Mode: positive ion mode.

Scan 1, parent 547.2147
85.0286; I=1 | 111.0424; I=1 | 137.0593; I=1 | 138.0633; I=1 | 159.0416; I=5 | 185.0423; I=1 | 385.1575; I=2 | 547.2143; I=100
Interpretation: No annotation. Collision energy 27.5.

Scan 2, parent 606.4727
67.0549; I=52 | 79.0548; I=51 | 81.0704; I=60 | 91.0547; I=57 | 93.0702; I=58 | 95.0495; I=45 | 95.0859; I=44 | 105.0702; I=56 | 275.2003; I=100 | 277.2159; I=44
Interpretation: C36H64NO6+; most likely C36H60O6 as [M+NH4]+. No structure assigned. Collision energy 27.5.
Peak assignments: 277.2159 = C18H29O2+; 275.2003 = C18H27O2+; 105.0702 = C8H9+; 95.0859 = C7H11+; 95.0495 = C6H7O+; 93.0702 = C7H9+; 91.0547 = C7H7+; 81.0704 = C6H9+; 79.0548 = C6H7+; 67.0549 = C5H7+

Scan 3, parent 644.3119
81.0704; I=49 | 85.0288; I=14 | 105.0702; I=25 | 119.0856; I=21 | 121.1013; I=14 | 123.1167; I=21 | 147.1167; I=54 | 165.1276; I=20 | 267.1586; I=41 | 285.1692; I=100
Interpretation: C27H50NO16+; most likely C27H46O16 as [M+NH4]+. No structure assigned. Collision energy 27.5.
Peak assignments: 285.1692 = C15H25O5+; 267.1586 = C15H23O4+; 165.1276 = C11H17O+; 147.1167 = C11H15+; 123.1167 = C9H15+; 121.1013 = C9H13+; 119.0856 = C9H11+; 105.0702 = C8H9+; 85.0288 = C4H5O2+; 81.0704 = C6H9+

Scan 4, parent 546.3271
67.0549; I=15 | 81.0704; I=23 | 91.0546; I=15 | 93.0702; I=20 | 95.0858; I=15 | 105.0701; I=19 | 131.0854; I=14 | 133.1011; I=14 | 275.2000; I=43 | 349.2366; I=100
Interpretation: C27H48NO10+; most likely C27H44O10 as [M+NH4]+. No structure assigned. Collision energy 27.5.
Peak assignments: 349.2366 = C21H33O4+ loss of C6H15NO6; 275.2000 = C18H27O2+; 133.1011 = C10H13+; 131.0854 = C10H11+; 105.0701 = C8H9+; 95.0858 = C7H11+; 93.0702 = C7H9+; 91.0546 = C7H7+; 81.0704 = C6H9+; 67.0549 = C5H7+

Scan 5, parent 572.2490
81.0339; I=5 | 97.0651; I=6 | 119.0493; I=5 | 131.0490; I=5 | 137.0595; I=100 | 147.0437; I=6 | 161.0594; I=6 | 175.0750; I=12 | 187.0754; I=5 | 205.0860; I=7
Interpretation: C30H38NO10+; most likely C30H34O10 as [M+NH4]+. No structure assigned. Collision energy 27.5.
Peak assignments: 205.0860 = C12H13O3+; 187.0754 = C12H11O2+; 175.0750 = C11H11O2+; 161.0594 = C10H9O2+; 147.0437 = C9H7O2+; 137.0595 = C8H9O2+; 131.0490 = C9H7O+; 119.0493 = C8H7O+; 97.0651 = C6H9O+; 81.0339 = C5H5O+

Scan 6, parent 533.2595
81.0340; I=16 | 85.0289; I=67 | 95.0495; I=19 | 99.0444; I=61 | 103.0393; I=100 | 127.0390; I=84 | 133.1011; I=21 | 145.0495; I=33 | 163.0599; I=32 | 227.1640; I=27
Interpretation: C25H41O12+; most likely C25H40O12 as [M+H]+. No structure assigned. Likely class: Saccharolipids. Collision energy 27.5.
Peak assignments: 227.1640 = C13H23O3+; 163.0599 = C6H11O5+; 145.0495 = C6H9O4+; 133.1011 = C10H13+; 127.0390 = C6H7O3+; 103.0393 = C4H7O3+; 99.0444 = C5H7O2+; 95.0495 = C6H7O+; 85.0289 = C4H5O2+; 81.0340 = C5H5O+

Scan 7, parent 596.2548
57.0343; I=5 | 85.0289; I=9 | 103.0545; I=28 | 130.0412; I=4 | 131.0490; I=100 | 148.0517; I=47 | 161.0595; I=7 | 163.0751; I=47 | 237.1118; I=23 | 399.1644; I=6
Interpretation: C25H42NO15+; most likely C25H38O15 as [M+NH4]+. No structure assigned. Collision energy 27.5.
Peak assignments: 399.1644 = C19H27O9+ loss of C6H15NO6; 237.1118 = C13H17O4+; 163.0751 = C10H11O2+; 161.0595 = C10H9O2+; 148.0517 = C9H8O2+•; 131.0490 = C9H7O+; 103.0545 = C8H7+; 85.0289 = C4H5O2+; 57.0343 = C3H5O+

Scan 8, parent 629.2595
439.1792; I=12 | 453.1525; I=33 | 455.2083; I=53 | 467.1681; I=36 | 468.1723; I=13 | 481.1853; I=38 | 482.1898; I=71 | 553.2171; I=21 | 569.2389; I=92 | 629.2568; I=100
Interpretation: Unknown. Collision energy 27.5.

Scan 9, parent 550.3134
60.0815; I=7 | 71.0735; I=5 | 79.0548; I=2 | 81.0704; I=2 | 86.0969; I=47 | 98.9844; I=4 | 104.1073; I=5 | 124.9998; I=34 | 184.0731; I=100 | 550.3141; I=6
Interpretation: Composition C26H49NO9P+; not identified further. Collision energy 27.5.
Peak assignments: 550.3141 = precursor; 184.0731 = C5H15NO4P+; 124.9998 = C2H6O4P+; 104.1073 = C5H14NO+; 86.0969 = C5H12N+; 60.0815 = C3H10N+

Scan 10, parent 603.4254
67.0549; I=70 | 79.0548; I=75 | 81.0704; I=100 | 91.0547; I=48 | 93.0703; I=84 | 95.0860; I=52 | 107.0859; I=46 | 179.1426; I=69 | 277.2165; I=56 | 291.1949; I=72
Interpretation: Composition C36H59O7+; not identified further. Collision energy 27.5.
Peak assignments: 291.1949 = C18H27O3+; 277.2165 = C18H29O2+; 179.1426 = C12H19O+; 107.0859 = C8H11+; 95.0860 = C7H11+; 93.0703 = C7H9+; 91.0547 = C7H7+; 81.0704 = C6H9+; 79.0548 = C6H7+; 67.0549 = C5H7+

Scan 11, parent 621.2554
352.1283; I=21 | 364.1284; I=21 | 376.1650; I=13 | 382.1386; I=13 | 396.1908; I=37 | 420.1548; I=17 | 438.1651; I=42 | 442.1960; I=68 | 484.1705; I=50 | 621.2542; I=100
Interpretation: Unassigned. Collision energy 27.5.

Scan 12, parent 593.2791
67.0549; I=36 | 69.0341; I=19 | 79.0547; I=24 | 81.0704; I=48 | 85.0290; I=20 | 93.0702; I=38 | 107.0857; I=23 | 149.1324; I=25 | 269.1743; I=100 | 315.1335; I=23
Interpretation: Composition C27H45O14+; not identified further. Collision energy 27.5.
Peak assignments: 269.1743 = C15H25O4+; 149.1324 = C11H17+; 107.0857 = C8H11+; 93.0702 = C7H9+; 85.0290 = C4H5O2+; 81.0704 = C6H9+; 79.0547 = C6H7+; 69.0341 = C4H5O+; 67.0549 = C5H7+

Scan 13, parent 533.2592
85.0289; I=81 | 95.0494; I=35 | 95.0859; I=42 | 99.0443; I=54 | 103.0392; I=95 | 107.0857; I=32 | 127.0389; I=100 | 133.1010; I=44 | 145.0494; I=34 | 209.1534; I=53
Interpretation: Composition C25H41O12+; not identified further. Collision energy 27.5.
Peak assignments: 209.1534 = C13H21O2+; 145.0494 = C6H9O4+; 133.1010 = C10H13+; 127.0389 = C6H7O3+; 107.0857 = C8H11+; 103.0392 = C4H7O3+; 99.0443 = C5H7O2+; 95.0859 = C7H11+; 95.0494 = C6H7O+; 85.0289 = C4H5O2+

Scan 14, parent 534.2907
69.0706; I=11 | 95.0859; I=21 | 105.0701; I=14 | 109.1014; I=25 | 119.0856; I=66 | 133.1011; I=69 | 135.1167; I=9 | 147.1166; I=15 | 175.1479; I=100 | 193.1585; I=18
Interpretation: C25H44NO11+; most likely C25H40O11 as [M+NH4]+. No structure assigned. Collision energy 27.5.
Peak assignments: 193.1585 = C13H21O+; 175.1479 = C13H19+; 147.1166 = C11H15+; 135.1167 = C10H15+; 133.1011 = C10H13+; 119.0856 = C9H11+; 109.1014 = C8H13+; 105.0701 = C8H9+; 95.0859 = C7H11+; 69.0706 = C5H9+

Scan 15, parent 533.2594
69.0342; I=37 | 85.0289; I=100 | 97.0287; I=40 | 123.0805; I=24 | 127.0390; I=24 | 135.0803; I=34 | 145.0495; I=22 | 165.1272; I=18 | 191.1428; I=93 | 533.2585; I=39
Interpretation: Composition C25H41O12+; not identified further. Collision energy 27.5.
Peak assignments: 533.2585 = precursor; 191.1428 = C13H19O+; 165.1272 = C11H17O+; 145.0495 = C6H9O4+; 135.0803 = C9H11O+; 127.0390 = C6H7O3+; 123.0805 = C8H11O+; 97.0287 = C5H5O2+; 85.0289 = C4H5O2+; 69.0342 = C4H5O+

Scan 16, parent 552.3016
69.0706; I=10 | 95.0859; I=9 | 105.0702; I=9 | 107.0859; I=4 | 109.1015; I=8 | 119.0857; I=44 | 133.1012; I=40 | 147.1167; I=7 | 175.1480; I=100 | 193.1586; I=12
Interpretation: C25H46NO12+; most likely C25H42O12 as [M+NH4]+. No structure assigned. Collision energy 27.5.
Chance of each structure for C25H42O12 [M+NH4]+: CC1=C(C=CC(C)OC2OC(CO)C(O)C(O)C2O)C(C)(C)CC(OC2OC(CO)C(O)C(O)C2O)C1 0.23; 3-hydroxy-beta-ionol 3-[glucosyl-(1->6)-glucoside], CC1=C(C=CC(C)O)C(C)(C)CC(OC2OC(COC3OC(CO)C(O)C(O)C3O)C(O)C(O)C2O)C1 0.06; other 0.71
Peak assignments: 193.1586 = C13H21O+; 175.1480 = C13H19+; 147.1167 = C11H15+; 133.1012 = C10H13+; 119.0857 = C9H11+; 109.1015 = C8H13+; 105.0702 = C8H9+; 95.0859 = C7H11+; 69.0706 = C5H9+

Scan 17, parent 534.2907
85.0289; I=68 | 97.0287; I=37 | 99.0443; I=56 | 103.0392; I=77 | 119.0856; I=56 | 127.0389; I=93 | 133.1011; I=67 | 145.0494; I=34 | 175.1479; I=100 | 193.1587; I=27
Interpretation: C25H44NO11+; most likely C25H40O11 as [M+NH4]+. No structure assigned. Collision energy 27.5.
Peak assignments: 193.1587 = C13H21O+; 175.1479 = C13H19+; 145.0494 = C6H9O4+; 133.1011 = C10H13+; 127.0389 = C6H7O3+; 119.0856 = C9H11+; 103.0392 = C4H7O3+; 99.0443 = C5H7O2+; 97.0287 = C5H5O2+; 85.0289 = C4H5O2+

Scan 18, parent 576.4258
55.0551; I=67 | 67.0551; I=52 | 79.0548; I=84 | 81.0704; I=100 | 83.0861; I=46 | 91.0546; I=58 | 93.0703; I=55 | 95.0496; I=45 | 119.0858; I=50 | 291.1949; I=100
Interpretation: Composition C34H58NO6+; not identified further. Collision energy 27.5.
Peak assignments: 291.1949 = C18H27O3+; 119.0858 = C9H11+; 95.0496 = C6H7O+; 93.0703 = C7H9+; 91.0546 = C7H7+; 83.0861 = C6H11+; 81.0704 = C6H9+; 79.0548 = C6H7+; 67.0551 = C5H7+; 55.0551 = C4H7+

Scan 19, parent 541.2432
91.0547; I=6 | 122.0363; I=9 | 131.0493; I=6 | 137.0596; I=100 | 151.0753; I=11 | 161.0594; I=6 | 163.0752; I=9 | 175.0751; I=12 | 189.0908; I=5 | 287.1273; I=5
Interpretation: Composition C30H37O9+; not identified further. Collision energy 27.5.
Peak assignments: 287.1273 = C17H19O4+; 189.0908 = C12H13O2+; 175.0751 = C11H11O2+; 163.0752 = C10H11O2+; 161.0594 = C10H9O2+; 151.0753 = C9H11O2+; 137.0596 = C8H9O2+; 131.0493 = C9H7O+; 91.0547 = C7H7+

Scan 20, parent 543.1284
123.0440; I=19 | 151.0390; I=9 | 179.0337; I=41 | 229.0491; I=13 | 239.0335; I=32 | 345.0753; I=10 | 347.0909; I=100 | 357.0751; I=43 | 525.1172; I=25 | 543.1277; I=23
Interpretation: Composition C30H23O10+; not identified further. Collision energy 27.5.
Peak assignments: 543.1277 = precursor; 525.1172 = C30H21O9+ loss of H2O; 357.0751 = C22H13O5+ loss of C8H10O5; 347.0909 = C21H15O5+ loss of C9H8O5; 345.0753 = C21H13O5+ loss of C9H10O5; 229.0491 = C13H9O4+; 179.0337 = C9H7O4+; 151.0390 = C8H7O3+; 123.0440 = C7H7O2+

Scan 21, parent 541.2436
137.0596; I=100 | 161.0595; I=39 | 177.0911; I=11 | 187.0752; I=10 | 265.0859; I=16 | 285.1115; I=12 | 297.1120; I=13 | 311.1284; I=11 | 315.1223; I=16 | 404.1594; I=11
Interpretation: C30H37O9+; most likely C30H36O9 as [M+H]+. No structure assigned. Collision energy 27.5.
Peak assignments: 315.1223 = C18H19O5+; 311.1284 = C19H19O4+; 297.1120 = C18H17O4+; 285.1115 = C17H17O4+; 265.0859 = C17H13O3+; 187.0752 = C12H11O2+; 177.0911 = C11H13O2+; 161.0595 = C10H9O2+; 137.0596 = C8H9O2+

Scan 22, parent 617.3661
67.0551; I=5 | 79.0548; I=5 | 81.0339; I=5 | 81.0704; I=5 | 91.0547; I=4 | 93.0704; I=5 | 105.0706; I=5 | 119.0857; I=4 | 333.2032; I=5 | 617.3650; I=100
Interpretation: C33H54NaO9+; most likely C33H54O9 as [M+Na]+. No structure assigned. Collision energy 27.5.
Peak assignments: 617.3650 = precursor; 333.2032 = C18H30NaO4+; 119.0857 = C9H11+; 105.0706 = C8H9+; 93.0704 = C7H9+; 91.0547 = C7H7+; 81.0704 = C6H9+; 81.0339 = C5H5O+; 79.0548 = C6H7+; 67.0551 = C5H7+

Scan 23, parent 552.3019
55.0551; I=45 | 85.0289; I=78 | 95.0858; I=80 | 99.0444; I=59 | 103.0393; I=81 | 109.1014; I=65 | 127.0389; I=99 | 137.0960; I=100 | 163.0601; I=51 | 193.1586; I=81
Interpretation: C25H46NO12+; most likely C25H42O12 as [M+NH4]+. No structure assigned. Collision energy 27.5.
Peak assignments: 193.1586 = C13H21O+; 163.0601 = C6H11O5+; 137.0960 = C9H13O+; 127.0389 = C6H7O3+; 109.1014 = C8H13+; 103.0393 = C4H7O3+; 99.0444 = C5H7O2+; 95.0858 = C7H11+; 85.0289 = C4H5O2+; 55.0551 = C4H7+

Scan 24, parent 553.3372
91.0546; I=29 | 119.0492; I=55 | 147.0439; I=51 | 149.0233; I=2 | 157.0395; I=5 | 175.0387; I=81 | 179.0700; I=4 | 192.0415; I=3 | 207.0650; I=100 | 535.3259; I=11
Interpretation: Composition C30H49O9+; not identified further. Collision energy 27.5.
Peak assignments: 535.3259 = C30H47O8+ loss of H2O; 207.0650 = C11H11O4+; 179.0700 = C10H11O3+; 175.0387 = C10H7O3+; 147.0439 = C9H7O2+; 119.0492 = C8H7O+; 91.0546 = C7H7+

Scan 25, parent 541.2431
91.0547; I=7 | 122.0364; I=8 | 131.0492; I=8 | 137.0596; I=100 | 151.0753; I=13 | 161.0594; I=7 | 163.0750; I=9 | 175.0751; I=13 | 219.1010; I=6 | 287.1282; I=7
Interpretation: Composition C30H37O9+; not identified further. Collision energy 27.5.
Peak assignments: 287.1282 = C17H19O4+; 219.1010 = C13H15O3+; 175.0751 = C11H11O2+; 163.0750 = C10H11O2+; 161.0594 = C10H9O2+; 151.0753 = C9H11O2+; 137.0596 = C8H9O2+; 131.0492 = C9H7O+; 91.0547 = C7H7+

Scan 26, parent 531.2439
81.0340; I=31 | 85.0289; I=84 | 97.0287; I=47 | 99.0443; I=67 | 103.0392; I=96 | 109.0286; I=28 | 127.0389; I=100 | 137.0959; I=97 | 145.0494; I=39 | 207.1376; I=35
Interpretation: C25H39O12+; most likely C25H38O12 as [M+H]+. No structure assigned. Collision energy 27.5.
Peak assignments: 207.1376 = C13H19O2+; 145.0494 = C6H9O4+; 137.0959 = C9H13O+; 127.0389 = C6H7O3+; 109.0286 = C6H5O2+; 103.0392 = C4H7O3+; 99.0443 = C5H7O2+; 97.0287 = C5H5O2+; 85.0289 = C4H5O2+; 81.0340 = C5H5O+

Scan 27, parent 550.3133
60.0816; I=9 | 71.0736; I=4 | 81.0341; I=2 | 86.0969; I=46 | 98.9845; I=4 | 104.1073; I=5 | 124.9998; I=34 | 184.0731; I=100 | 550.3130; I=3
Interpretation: Composition C26H49NO9P+; not identified further. Collision energy 27.5.
Peak assignments: 550.3130 = precursor; 184.0731 = C5H15NO4P+; 124.9998 = C2H6O4P+; 104.1073 = C5H14NO+; 86.0969 = C5H12N+; 60.0816 = C3H10N+

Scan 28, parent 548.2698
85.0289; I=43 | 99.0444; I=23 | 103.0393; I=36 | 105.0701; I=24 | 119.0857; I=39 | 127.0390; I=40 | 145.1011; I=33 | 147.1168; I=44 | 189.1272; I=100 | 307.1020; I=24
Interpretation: C25H42NO12+; most likely C25H38O12 as [M+NH4]+. No structure assigned. Collision energy 27.5.
Chance of each structure for C25H38O12 [M+NH4]+: CC1=CC(=O)CC(C)(C)C1(O)C=CC(C)OC1OC(COC(=O)CC(C)(O)CC(=O)O)C(O)C(O)C1O 0.15; CC(=O)C=C=C1C(C)(C)CC(O)CC1(C)OC1OC(COC(=O)CC(C)(O)CC(=O)O)C(O)C(O)C1O (in silico) 0.06; other 0.79
Peak assignments: 307.1020 = C12H19O9+; 189.1272 = C13H17O+; 147.1168 = C11H15+; 145.1011 = C11H13+; 127.0390 = C6H7O3+; 119.0857 = C9H11+; 105.0701 = C8H9+; 103.0393 = C4H7O3+; 99.0444 = C5H7O2+; 85.0289 = C4H5O2+

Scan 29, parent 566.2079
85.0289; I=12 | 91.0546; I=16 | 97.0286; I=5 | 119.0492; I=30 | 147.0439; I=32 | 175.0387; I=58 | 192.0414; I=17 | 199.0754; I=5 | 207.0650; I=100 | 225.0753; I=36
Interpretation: C23H36NO15+; most likely C23H32O15 as [M+NH4]+. No structure assigned. Likely class: Cinnamic acids and derivatives. Collision energy 27.5.
Peak assignments: 225.0753 = C11H13O5+; 207.0650 = C11H11O4+; 199.0754 = C13H11O2+; 192.0414 = C10H8O4+•; 175.0387 = C10H7O3+; 147.0439 = C9H7O2+; 119.0492 = C8H7O+; 97.0286 = C5H5O2+; 91.0546 = C7H7+; 85.0289 = C4H5O2+

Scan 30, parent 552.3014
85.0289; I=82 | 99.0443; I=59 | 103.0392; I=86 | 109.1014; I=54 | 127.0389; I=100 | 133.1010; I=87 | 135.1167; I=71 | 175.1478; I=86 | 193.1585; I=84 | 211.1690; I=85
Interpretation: C25H46NO12+; most likely C25H42O12 as [M+NH4]+. No structure assigned. Collision energy 27.5.
Peak assignments: 211.1690 = C13H23O2+; 193.1585 = C13H21O+; 175.1478 = C13H19+; 135.1167 = C10H15+; 133.1010 = C10H13+; 127.0389 = C6H7O3+; 109.1014 = C8H13+; 103.0392 = C4H7O3+; 99.0443 = C5H7O2+; 85.0289 = C4H5O2+

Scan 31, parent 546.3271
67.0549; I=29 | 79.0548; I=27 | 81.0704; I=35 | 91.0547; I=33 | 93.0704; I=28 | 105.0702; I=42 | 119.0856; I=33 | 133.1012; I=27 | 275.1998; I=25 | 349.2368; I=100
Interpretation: C27H48NO10+; most likely C27H44O10 as [M+NH4]+. No structure assigned. Collision energy 27.5.
Peak assignments: 349.2368 = C21H33O4+ loss of C6H15NO6; 275.1998 = C18H27O2+; 133.1012 = C10H13+; 119.0856 = C9H11+; 105.0702 = C8H9+; 93.0704 = C7H9+; 91.0547 = C7H7+; 81.0704 = C6H9+; 79.0548 = C6H7+; 67.0549 = C5H7+

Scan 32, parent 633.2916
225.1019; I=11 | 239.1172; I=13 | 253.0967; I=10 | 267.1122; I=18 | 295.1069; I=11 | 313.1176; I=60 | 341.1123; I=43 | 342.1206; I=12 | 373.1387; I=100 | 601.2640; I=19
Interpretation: Not annotated. Collision energy 27.5.

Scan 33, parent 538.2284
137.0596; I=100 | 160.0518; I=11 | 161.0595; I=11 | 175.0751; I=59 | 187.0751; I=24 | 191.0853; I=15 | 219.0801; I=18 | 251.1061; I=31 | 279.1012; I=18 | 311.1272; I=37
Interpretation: [M+NH4]+ of C26H32O11. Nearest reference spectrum Dehydrodiconiferyl alcohol 4-O-beta-D-glucopyranoside, COc1cc(C2Oc3c(OC)cc(C=CCO)cc3C2CO)ccc1OC1OC(CO)C(O)C(O)C1O; the fit is partial, so an isomer is as likely. Collision energy 27.5.
Peak assignments: 311.1272 = C19H19O4+; 279.1012 = C18H15O3+; 251.1061 = C17H15O2+; 219.0801 = C16H11O+; 191.0853 = C15H11+; 187.0751 = C12H11O2+; 175.0751 = C11H11O2+; 161.0595 = C10H9O2+; 137.0596 = C8H9O2+

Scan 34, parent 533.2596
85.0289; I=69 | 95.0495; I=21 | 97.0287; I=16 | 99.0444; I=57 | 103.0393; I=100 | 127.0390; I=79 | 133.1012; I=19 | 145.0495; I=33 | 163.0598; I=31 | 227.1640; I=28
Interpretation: C25H41O12+; most likely C25H40O12 as [M+H]+. No structure assigned. Collision energy 27.5.
Peak assignments: 227.1640 = C13H23O3+; 163.0598 = C6H11O5+; 145.0495 = C6H9O4+; 133.1012 = C10H13+; 127.0390 = C6H7O3+; 103.0393 = C4H7O3+; 99.0444 = C5H7O2+; 97.0287 = C5H5O2+; 95.0495 = C6H7O+; 85.0289 = C4H5O2+

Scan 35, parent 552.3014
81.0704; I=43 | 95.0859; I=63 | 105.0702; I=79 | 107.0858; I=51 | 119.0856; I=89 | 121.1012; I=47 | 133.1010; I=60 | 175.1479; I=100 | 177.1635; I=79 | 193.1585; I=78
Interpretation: C25H46NO12+; most likely C25H42O12 as [M+NH4]+. No structure assigned. Likely class: Prenol lipids. Collision energy 27.5.
Chance of each structure for C25H42O12 [M+NH4]+: CC1=C(C=CC(C)OC2OC(CO)C(O)C(O)C2O)C(C)(C)CC(OC2OC(CO)C(O)C(O)C2O)C1 0.16; 3-hydroxy-beta-ionol 3-[glucosyl-(1->6)-glucoside], CC1=C(C=CC(C)O)C(C)(C)CC(OC2OC(COC3OC(CO)C(O)C(O)C3O)C(O)C(O)C2O)C1 0.09; other 0.75
Peak assignments: 193.1585 = C13H21O+; 177.1635 = C13H21+; 175.1479 = C13H19+; 133.1010 = C10H13+; 121.1012 = C9H13+; 119.0856 = C9H11+; 107.0858 = C8H11+; 105.0702 = C8H9+; 95.0859 = C7H11+; 81.0704 = C6H9+

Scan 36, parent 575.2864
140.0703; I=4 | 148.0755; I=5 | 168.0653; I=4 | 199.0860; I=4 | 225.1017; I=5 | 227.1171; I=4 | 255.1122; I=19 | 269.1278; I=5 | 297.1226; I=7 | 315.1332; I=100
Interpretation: Unassigned. Collision energy 27.5.

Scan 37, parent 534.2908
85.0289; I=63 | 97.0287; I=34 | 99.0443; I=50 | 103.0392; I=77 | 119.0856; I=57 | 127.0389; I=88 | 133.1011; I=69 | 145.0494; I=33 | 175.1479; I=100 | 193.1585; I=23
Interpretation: C25H44NO11+; most likely C25H40O11 as [M+NH4]+. No structure assigned. Collision energy 27.5.
Peak assignments: 193.1585 = C13H21O+; 175.1479 = C13H19+; 145.0494 = C6H9O4+; 133.1011 = C10H13+; 127.0389 = C6H7O3+; 119.0856 = C9H11+; 103.0392 = C4H7O3+; 99.0443 = C5H7O2+; 97.0287 = C5H5O2+; 85.0289 = C4H5O2+

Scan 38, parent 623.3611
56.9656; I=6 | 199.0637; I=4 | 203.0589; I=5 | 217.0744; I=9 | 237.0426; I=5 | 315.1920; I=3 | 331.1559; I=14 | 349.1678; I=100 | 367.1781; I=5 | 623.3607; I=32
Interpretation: No confident match or formula. Collision energy 27.5.

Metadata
Study organism: Cycas revoluta
MS platform: Q Exactive
Project: Reference metabolome of Cycas revoluta, several tissues, redundant spectra removed
